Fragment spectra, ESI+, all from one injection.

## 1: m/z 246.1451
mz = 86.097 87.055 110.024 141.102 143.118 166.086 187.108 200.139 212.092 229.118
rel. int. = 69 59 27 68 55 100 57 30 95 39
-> C10H20N3O4+; most likely C10H19N3O4 as [M+H]+. No structure assigned. Class: Carboxylic acids and derivatives. RT 0.9 min.
Annotated peaks: 229.118 = C10H17N2O4+ (NH3 lost); 200.139 = C9H18N3O2+ (CH2O2 lost); 187.108 = C8H15N2O3+ (C2H5NO lost); 166.086 = C9H12NO2+ (CH8N2O2 lost); 143.118 = C7H15N2O+; 141.102 = C7H13N2O+; 110.024 = C5H4NO2+; 87.055 = C3H7N2O+; 86.097 = C5H12N+
Ranked candidates for C10H19N3O4 [M+H]+: Asparaginyl-Isoleucine, CCC(C)C(NC(=O)C(N)CC(N)=O)C(=O)O 18%; Asn-Leu, CC(C)CC(NC(=O)C(N)CC(N)=O)C(=O)O 4%; not listed 78%

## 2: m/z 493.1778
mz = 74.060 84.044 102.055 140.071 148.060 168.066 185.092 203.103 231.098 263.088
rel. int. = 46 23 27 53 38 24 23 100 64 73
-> C18H29N4O12+; most likely C18H28N4O12 as [M+H]+. No structure assigned. Class: Polypeptides. RT 0.8 min.
Annotated peaks: 263.088 = C9H15N2O7+; 231.098 = C9H15N2O5+; 203.103 = C8H15N2O4+; 185.092 = C8H13N2O3+; 168.066 = C8H10NO3+; 148.060 = C5H10NO4+; 140.071 = C7H10NO2+; 102.055 = C4H8NO2+; 84.044 = C4H6NO+; 74.060 = C3H8NO+
Ranked candidates for C18H28N4O12 [M+H]+: CC(O)C(N)C(=O)NC(CCC(=O)O)C(=O)NC(CC(=O)O)C(=O)NC(CCC(=O)O)C(=O)O (in silico) 18%; not listed 82%

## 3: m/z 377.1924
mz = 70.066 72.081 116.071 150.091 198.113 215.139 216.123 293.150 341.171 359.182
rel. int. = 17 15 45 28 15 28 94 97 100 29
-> C16H29N2O8+; most likely C16H28N2O8 as [M+H]+. No structure assigned. Class: Carboxylic acids and derivatives. RT 1.1 min.
Annotated peaks: 359.182 = C16H27N2O7+ (H2O lost); 341.171 = C16H25N2O6+ (2 H2O lost); 293.150 = C15H21N2O4+ (CH8O4 lost); 216.123 = C10H18NO4+; 215.139 = C10H19N2O3+; 198.113 = C10H16NO3+; 150.091 = C9H12NO+; 116.071 = C5H10NO2+; 72.081 = C4H10N+; 70.066 = C4H8N+
Ranked candidates for C16H28N2O8 [M+H]+: CC(C)C(NCC(=O)C(O)C(O)C(O)CO)C(=O)N1CCCC1C(=O)O (in silico) 9%; CC(C)C(NCC1(O)OC(CO)C(O)C1O)C(=O)N1CCCC1C(=O)O (in silico) 5%; not listed 86%

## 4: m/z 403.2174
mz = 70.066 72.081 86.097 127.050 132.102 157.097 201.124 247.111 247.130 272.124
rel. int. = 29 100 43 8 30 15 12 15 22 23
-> C17H31N4O7+; most likely C17H30N4O7 as [M+H]+. No structure assigned. Class: Polypeptides. RT 1.7 min.
Annotated peaks: 272.124 = C11H18N3O5+; 201.124 = C9H17N2O3+; 157.097 = C7H13N2O2+; 132.102 = C6H14NO2+; 127.050 = C5H7N2O2+; 86.097 = C5H12N+; 72.081 = C4H10N+; 70.066 = C4H8N+
Ranked candidates for C17H30N4O7 [M+H]+: CC(C)CC(NC(=O)C(CC(=O)O)NC(=O)CNC(=O)C(N)C(C)C)C(=O)O (in silico) 11%; CCC(C)C(NC(=O)C(CC(=O)O)NC(=O)CNC(=O)C(N)C(C)C)C(=O)O (in silico) 4%; not listed 85%

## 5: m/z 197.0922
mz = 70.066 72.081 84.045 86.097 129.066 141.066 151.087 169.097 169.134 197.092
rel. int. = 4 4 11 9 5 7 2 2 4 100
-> Ion formula probably C9H13N2O3+. RT 1.9 min.
Annotated peaks: 197.092 = precursor; 169.097 = C8H13N2O2+ (CO lost); 151.087 = C8H11N2O+ (CH2O2 lost); 141.066 = C6H9N2O2+ (C3H4O lost); 129.066 = C5H9N2O2+ (C4H4O lost); 84.045 = C4H6NO+; 72.081 = C4H10N+; 70.066 = C4H8N+

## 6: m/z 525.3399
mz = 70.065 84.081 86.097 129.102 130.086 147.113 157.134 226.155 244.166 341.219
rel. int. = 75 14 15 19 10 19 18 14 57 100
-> C25H45N6O6+; most likely C25H44N6O6 as [M+H]+. No structure assigned. Class: Polypeptides. RT 1.3 min.
Annotated peaks: 341.219 = C16H29N4O4+; 244.166 = C11H22N3O3+; 226.155 = C11H20N3O2+; 157.134 = C8H17N2O+; 147.113 = C6H15N2O2+; 130.086 = C6H12NO2+; 129.102 = C6H13N2O+; 86.097 = C5H12N+; 84.081 = C5H10N+; 70.065 = C4H8N+
Ranked candidates for C25H44N6O6 [M+H]+: CCC(C)C(NC(=O)C(C)N)C(=O)N1CCCC1C(=O)N1CCCC1C(=O)NC(CCCCN)C(=O)O (in silico) 15%; CC(C)CC(NC(=O)C(C)N)C(=O)N1CCCC1C(=O)N1CCCC1C(=O)NC(CCCCN)C(=O)O (in silico) 9%; not listed 76%

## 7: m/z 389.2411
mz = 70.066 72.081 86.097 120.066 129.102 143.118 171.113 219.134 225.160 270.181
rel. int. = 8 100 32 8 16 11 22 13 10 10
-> C17H33N4O6+; most likely C17H32N4O6 as [M+H]+. No structure assigned. Class: Polypeptides. RT 1.4 min.
Annotated peaks: 270.181 = C13H24N3O3+; 225.160 = C12H21N2O2+; 219.134 = C9H19N2O4+; 171.113 = C8H15N2O2+; 143.118 = C7H15N2O+; 129.102 = C6H13N2O+; 120.066 = C4H10NO3+; 86.097 = C5H12N+; 72.081 = C4H10N+; 70.066 = C4H8N+
Ranked candidates for C17H32N4O6 [M+H]+: CCC(C)C(NC(=O)CN)C(=O)NC(C(=O)NC(C(=O)O)C(C)O)C(C)C (in silico) 13%; not listed 87%

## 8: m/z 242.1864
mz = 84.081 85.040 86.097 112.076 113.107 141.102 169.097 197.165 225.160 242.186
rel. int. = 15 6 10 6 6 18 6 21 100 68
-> C12H24N3O2+; most likely C12H23N3O2 as [M+H]+. No structure assigned. RT 1.0 min.
Annotated peaks: 242.186 = precursor; 225.160 = C12H21N2O2+ (NH3 lost); 197.165 = C11H21N2O+ (CH3NO lost); 169.097 = C8H13N2O2+ (C4H11N lost); 141.102 = C7H13N2O+; 113.107 = C6H13N2+; 112.076 = C6H10NO+; 86.097 = C5H12N+; 85.040 = C3H5N2O+; 84.081 = C5H10N+
Ranked candidates for C12H23N3O2 [M+H]+: 3-(4-aminobutyl)-6-(2-methylpropyl)piperazine-2,5-dione, CC(C)CC1NC(=O)C(CCCCN)NC1=O 40%; 3-(4-aminobutyl)-6-[(2S)-butan-2-yl]piperazine-2,5-dione, CCC(C)C1NC(=O)C(CCCCN)NC1=O (in silico) 10%; not listed 50%

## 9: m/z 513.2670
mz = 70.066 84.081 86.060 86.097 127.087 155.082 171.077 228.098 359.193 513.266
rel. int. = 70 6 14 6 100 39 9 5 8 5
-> C22H37N6O8+; most likely C22H36N6O8 as [M+H]+. No structure assigned. Class: Polypeptides. RT 1.7 min.
Annotated peaks: 513.266 = precursor; 359.193 = C15H27N4O6+; 228.098 = C9H14N3O4+; 171.077 = C7H11N2O3+; 155.082 = C7H11N2O2+; 127.087 = C6H11N2O+; 86.097 = C5H12N+; 86.060 = C4H8NO+; 84.081 = C5H10N+; 70.066 = C4H8N+

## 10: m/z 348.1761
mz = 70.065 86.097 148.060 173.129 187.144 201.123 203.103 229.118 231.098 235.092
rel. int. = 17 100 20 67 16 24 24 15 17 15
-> C14H26N3O7+; most likely C14H25N3O7 as [M+H]+. No structure assigned. Class: Polypeptides. RT 0.9 min.
Annotated peaks: 235.092 = C8H15N2O6+; 231.098 = C9H15N2O5+; 229.118 = C10H17N2O4+; 203.103 = C8H15N2O4+; 201.123 = C9H17N2O3+; 187.144 = C9H19N2O2+; 173.129 = C8H17N2O2+; 148.060 = C5H10NO4+; 86.097 = C5H12N+; 70.065 = C4H8N+
Ranked candidates for C14H25N3O7 [M+H]+: Leu-Ser-Glu, CC(C)CC(N)C(=O)NC(CO)C(=O)NC(CCC(=O)O)C(=O)O 14%; not listed 86%

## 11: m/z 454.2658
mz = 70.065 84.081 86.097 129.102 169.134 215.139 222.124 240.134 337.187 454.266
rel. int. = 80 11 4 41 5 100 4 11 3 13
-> The ion is C21H36N5O6+. Class: Polypeptides. RT 1.1 min.
Annotated peaks: 454.266 = precursor; 240.134 = C11H18N3O3+; 222.124 = C11H16N3O2+; 215.139 = C10H19N2O3+; 169.134 = C9H17N2O+; 129.102 = C6H13N2O+; 84.081 = C5H10N+; 70.065 = C4H8N+

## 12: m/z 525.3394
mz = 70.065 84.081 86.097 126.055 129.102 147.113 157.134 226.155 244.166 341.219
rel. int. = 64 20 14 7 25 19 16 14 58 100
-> C25H45N6O6+; most likely C25H44N6O6 as [M+H]+. No structure assigned. Class: Polypeptides. RT 0.9 min.
Annotated peaks: 341.219 = C16H29N4O4+; 244.166 = C11H22N3O3+; 226.155 = C11H20N3O2+; 157.134 = C8H17N2O+; 147.113 = C6H15N2O2+; 129.102 = C6H13N2O+; 126.055 = C6H8NO2+; 86.097 = C5H12N+; 84.081 = C5H10N+; 70.065 = C4H8N+
Ranked candidates for C25H44N6O6 [M+H]+: CCC(C)C(NC(=O)C(C)N)C(=O)N1CCCC1C(=O)N1CCCC1C(=O)NC(CCCCN)C(=O)O (in silico) 15%; CC(C)CC(NC(=O)C(C)N)C(=O)N1CCCC1C(=O)N1CCCC1C(=O)NC(CCCCN)C(=O)O (in silico) 9%; not listed 76%

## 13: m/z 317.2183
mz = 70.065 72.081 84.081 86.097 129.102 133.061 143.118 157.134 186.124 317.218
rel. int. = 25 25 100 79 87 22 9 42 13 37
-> C14H29N4O4+; most likely C14H28N4O4 as [M+H]+. No structure assigned. Class: Polypeptides. RT 0.8 min.
Annotated peaks: 317.218 = precursor; 186.124 = C8H16N3O2+; 157.134 = C8H17N2O+; 143.118 = C7H15N2O+; 133.061 = C4H9N2O3+; 129.102 = C6H13N2O+; 86.097 = C5H12N+; 84.081 = C5H10N+; 72.081 = C4H10N+; 70.065 = C4H8N+

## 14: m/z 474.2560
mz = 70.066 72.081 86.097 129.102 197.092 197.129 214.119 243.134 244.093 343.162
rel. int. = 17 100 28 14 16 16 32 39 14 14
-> C20H36N5O8+; most likely C20H35N5O8 as [M+H]+. No structure assigned. RT 1.7 min.
Annotated peaks: 343.162 = C14H23N4O6+; 244.093 = C9H14N3O5+; 243.134 = C11H19N2O4+; 214.119 = C9H16N3O3+; 197.129 = C10H17N2O2+; 197.092 = C9H13N2O3+; 129.102 = C6H13N2O+; 86.097 = C5H12N+; 72.081 = C4H10N+; 70.066 = C4H8N+

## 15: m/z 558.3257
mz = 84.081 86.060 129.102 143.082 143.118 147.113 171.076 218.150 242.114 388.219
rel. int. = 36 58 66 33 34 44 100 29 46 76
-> C24H44N7O8+; most likely C24H43N7O8 as [M+H]+. No structure assigned. Class: Carboxylic acids and derivatives. RT 0.9 min.
Annotated peaks: 388.219 = C16H30N5O6+; 242.114 = C10H16N3O4+; 218.150 = C9H20N3O3+; 171.076 = C7H11N2O3+; 147.113 = C6H15N2O2+; 143.118 = C7H15N2O+; 143.082 = C6H11N2O2+; 129.102 = C6H13N2O+; 86.060 = C4H8NO+; 84.081 = C5H10N+

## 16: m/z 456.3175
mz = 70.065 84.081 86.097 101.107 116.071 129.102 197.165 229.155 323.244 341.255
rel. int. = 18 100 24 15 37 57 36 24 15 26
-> C22H42N5O5+; most likely C22H41N5O5 as [M+H]+. No structure assigned. RT 1.2 min.
Annotated peaks: 341.255 = C17H33N4O3+; 323.244 = C17H31N4O2+; 229.155 = C11H21N2O3+; 197.165 = C11H21N2O+; 129.102 = C6H13N2O+; 116.071 = C5H10NO2+; 101.107 = C5H13N2+; 86.097 = C5H12N+; 84.081 = C5H10N+; 70.065 = C4H8N+
Ranked candidates for C22H41N5O5 [M+H]+: CC(C)CC(NC(=O)C(NC(=O)C(N)CCCCN)C(C)C)C(=O)N1CCCC1C(=O)O (in silico) 7%; CCC(C)C(NC(=O)C(NC(=O)C(N)CCCCN)C(C)C)C(=O)N1CCCC1C(=O)O (in silico) 6%; not listed 87%

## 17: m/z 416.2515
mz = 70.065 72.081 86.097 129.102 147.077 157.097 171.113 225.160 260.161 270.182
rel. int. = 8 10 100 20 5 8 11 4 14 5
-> C18H34N5O6+; most likely C18H33N5O6 as [M+H]+. No structure assigned. Class: Polypeptides. RT 1.8 min.
Annotated peaks: 270.182 = C13H24N3O3+; 260.161 = C11H22N3O4+; 171.113 = C8H15N2O2+; 157.097 = C7H13N2O2+; 147.077 = C5H11N2O3+; 129.102 = C6H13N2O+; 86.097 = C5H12N+; 72.081 = C4H10N+; 70.065 = C4H8N+

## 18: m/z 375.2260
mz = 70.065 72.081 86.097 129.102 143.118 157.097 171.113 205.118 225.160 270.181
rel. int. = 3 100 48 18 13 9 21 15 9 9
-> The ion is C16H31N4O6+. RT 1.3 min.
Annotated peaks: 270.181 = C13H24N3O3+; 225.160 = C12H21N2O2+; 205.118 = C8H17N2O4+; 171.113 = C8H15N2O2+; 157.097 = C7H13N2O2+; 143.118 = C7H15N2O+; 129.102 = C6H13N2O+; 86.097 = C5H12N+; 72.081 = C4H10N+

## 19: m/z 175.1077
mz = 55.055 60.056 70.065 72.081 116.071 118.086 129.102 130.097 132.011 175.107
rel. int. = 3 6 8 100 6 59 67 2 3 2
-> Putatively Gly-Val (C7H14N2O3, [M+H]+): CC(C)C(NC(=O)CN)C(=O)O Alternative with the same formula: CC(CC(N)=O)NC(C)C(=O)O. Class: Organic acids and derivatives > Carboxylic acids and derivatives. RT 0.8 min.
Annotated peaks: 175.107 = precursor; 129.102 = C6H13N2O+ (CH2O2 lost); 118.086 = C5H12NO2+ (C2H3NO lost); 116.071 = C5H10NO2+ (C2H5NO lost); 72.081 = C4H10N+; 70.065 = C4H8N+; 55.055 = C4H7+

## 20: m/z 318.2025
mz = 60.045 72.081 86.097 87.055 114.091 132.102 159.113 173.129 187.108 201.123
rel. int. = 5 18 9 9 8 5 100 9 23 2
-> C14H28N3O5+; most likely C14H27N3O5 as [M+H]+. No structure assigned. Class: Carboxylic acids and derivatives. RT 1.8 min.
Annotated peaks: 187.108 = C8H15N2O3+; 173.129 = C8H17N2O2+; 159.113 = C7H15N2O2+; 132.102 = C6H14NO2+; 114.091 = C6H12NO+; 87.055 = C3H7N2O+; 86.097 = C5H12N+; 72.081 = C4H10N+; 60.045 = C2H6NO+
Ranked candidates for C14H27N3O5 [M+H]+: Ser-Val-Leu, CC(C)CC(NC(=O)C(NC(=O)C(N)CO)C(C)C)C(=O)O 15%; Ser-Val-Ile, CCC(C)C(NC(=O)C(NC(=O)C(N)CO)C(C)C)C(=O)O 12%; not listed 73%

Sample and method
Source: Bacteroides thetaiotaomicron
Instrument: Q Exactive
Preparation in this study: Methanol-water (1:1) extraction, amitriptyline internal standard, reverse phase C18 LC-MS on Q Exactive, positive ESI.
Run details: treatment: IQ; setting: anaerobic; extract: methanol-water (1:1); dose: 10 uL; medium: diluted BHI; material: culture supernatant; time: 6 h; method: C18 reverse phase, positive ESI, Q Exactive; strain: VPI-5482
Project: Bacteroides thetaiotaomicron
